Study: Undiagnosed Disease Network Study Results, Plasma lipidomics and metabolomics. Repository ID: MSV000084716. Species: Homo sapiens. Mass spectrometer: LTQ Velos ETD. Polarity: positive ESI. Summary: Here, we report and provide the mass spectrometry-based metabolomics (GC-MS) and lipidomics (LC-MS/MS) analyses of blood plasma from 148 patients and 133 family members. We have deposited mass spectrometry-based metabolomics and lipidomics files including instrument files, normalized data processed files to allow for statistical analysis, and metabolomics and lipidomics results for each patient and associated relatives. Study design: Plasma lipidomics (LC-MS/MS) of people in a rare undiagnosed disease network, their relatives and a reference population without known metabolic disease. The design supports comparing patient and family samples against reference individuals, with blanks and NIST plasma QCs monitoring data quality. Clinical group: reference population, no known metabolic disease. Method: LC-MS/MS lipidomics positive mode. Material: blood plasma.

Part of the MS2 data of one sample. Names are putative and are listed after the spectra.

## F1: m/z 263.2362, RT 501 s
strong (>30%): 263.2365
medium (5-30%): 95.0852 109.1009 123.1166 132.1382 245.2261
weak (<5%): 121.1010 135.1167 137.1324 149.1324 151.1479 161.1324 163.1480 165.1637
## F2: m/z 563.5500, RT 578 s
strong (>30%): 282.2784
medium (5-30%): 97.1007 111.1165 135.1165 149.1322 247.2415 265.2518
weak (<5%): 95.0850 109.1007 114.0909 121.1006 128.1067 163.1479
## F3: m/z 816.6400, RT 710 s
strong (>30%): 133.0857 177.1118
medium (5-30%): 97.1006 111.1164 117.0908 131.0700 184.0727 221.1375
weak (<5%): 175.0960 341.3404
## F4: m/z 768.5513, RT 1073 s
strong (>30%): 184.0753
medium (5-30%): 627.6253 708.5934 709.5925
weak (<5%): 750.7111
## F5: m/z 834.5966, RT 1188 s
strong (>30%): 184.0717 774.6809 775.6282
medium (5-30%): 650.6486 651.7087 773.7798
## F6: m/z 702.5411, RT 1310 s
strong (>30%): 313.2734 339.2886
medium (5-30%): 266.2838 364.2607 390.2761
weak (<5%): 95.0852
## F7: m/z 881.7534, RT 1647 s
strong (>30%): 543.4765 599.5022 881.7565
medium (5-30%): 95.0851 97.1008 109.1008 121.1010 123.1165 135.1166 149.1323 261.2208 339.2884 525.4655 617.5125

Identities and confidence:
F1 (263.2362): The ion is C18H31O+. Class: Fatty Acyls.
Peaks:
  95.0852 C7H11+
  109.1009 C8H13+
  121.1010 C9H13+
  123.1166 C9H15+
  135.1167 C10H15+
  137.1324 C10H17+
  149.1324 C11H17+
  151.1479 C11H19+
  161.1324 C12H17+
  163.1480 C12H19+
  165.1637 C12H21+
  245.2261 C18H29+
  263.2365 C18H31O+ (precursor)
F2 (563.5500): The ion is C36H71N2O2+. Class: Fatty Acyls.
Peaks:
  95.0850 C7H11+
  97.1007 C7H13+
  109.1007 C8H13+
  111.1165 C8H15+
  128.1067 C7H14NO+
  135.1165 C10H15+
  149.1322 C11H17+
  247.2415 C18H31+
  265.2518 C18H33O+
  282.2784 C18H36NO+
F3 (816.6400): Ion C42H90NO13+, likely [M+NH4]+ of C42H86O13; structure open. Class: Organooxygen compounds.
Peaks:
  97.1006 C7H13+
  111.1164 C8H15+
  117.0908 C6H13O2+
  131.0700 C6H11O3+
  133.0857 C6H13O3+
  175.0960 C8H15O4+
  177.1118 C8H17O4+
  221.1375 C10H21O5+
Possible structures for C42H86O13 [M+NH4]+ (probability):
  CCCCCCCCCCCCCCCCCCOCCOCCOCCOCCOCCOCCOCCOCCOCCOCCOCCOCCO: 49%
  something else: 51%
F4 (768.5513): Ion C43H79NO8P+, likely [M+H]+ of C43H78NO8P; structure open. Class: Glycerophospholipids.
Peaks:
  184.0753 C12H10NO+
F5 (834.5966): [M+H]+ of PC 40:6, C48H84NO8P (rule-based lipid annotation). Only the total of carbons and double bonds is known.
Peaks:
  184.0717 C9H12O4+•
F6 (702.5411): The ion is C39H77NO7P+. Class: Glycerophospholipids.
Peaks:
  266.2838 C18H36N+
  313.2734 C19H37O3+
  339.2886 C21H39O3+
  364.2607 C18H39NO4P+
  390.2761 C20H41NO4P+
F7 (881.7534): Ion C57H101O6+, likely [M+H]+ of C57H100O6; structure open. Class: Glycerolipids.
Peaks:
  95.0851 C7H11+
  97.1008 C7H13+
  109.1008 C8H13+
  121.1010 C9H13+
  123.1165 C9H15+
  135.1166 C10H15+
  149.1323 C11H17+
  261.2208 C18H29O+
  339.2884 C21H39O3+
  525.4655 C36H61O2+
  543.4765 C36H63O3+
  599.5022 C39H67O4+
  617.5125 C39H69O5+
  881.7565 C57H101O6+ (precursor)
